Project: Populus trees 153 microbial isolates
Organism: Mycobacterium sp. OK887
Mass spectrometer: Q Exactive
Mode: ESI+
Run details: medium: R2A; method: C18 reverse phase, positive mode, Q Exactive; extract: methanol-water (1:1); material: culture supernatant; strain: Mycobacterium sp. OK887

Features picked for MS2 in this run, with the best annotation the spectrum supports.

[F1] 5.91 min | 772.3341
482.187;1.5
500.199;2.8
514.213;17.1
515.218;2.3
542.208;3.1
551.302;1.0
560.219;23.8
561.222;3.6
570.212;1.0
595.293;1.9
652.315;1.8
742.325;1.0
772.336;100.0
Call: No annotation.

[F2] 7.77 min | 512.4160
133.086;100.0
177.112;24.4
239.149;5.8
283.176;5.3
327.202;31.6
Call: Ion C26H58NO8+, likely [M+NH4]+ of C26H54O8; structure open. Likely class: Organooxygen compounds.
Structure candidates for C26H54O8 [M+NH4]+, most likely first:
- Dodecylheptaglycol, CCCCCCCCCCCCOCCOCCOCCOCCOCCOCCOCCO: 38%
- CCCCCCCCCCC(C)OCCOCCOCCOCCOCCOCCOCCO (in silico): 4%
- CCCCCCCC(CCCC)OCCOCCOCCOCCOCCOCCOCCO: 4%
- something else: 54%

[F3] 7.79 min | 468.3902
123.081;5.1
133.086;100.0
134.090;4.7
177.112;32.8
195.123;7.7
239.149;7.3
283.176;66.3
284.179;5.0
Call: Ion C24H54NO7+, likely [M+NH4]+ of C24H50O7; structure open. Likely class: Organooxygen compounds.
Structure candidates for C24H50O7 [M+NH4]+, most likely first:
- Hexaethylene glycol monododecyl ether, CCCCCCCCCCCCOCCOCCOCCOCCOCCOCCO: 30%
- CCCCCCCCCCC(C)OCCOCCOCCOCCOCCOCCO (in silico): 7%
- CC(C)CC(C)CC(CC(C)C)OCCOCCOCCOCCOCCOCCO: 7%
- something else: 56%
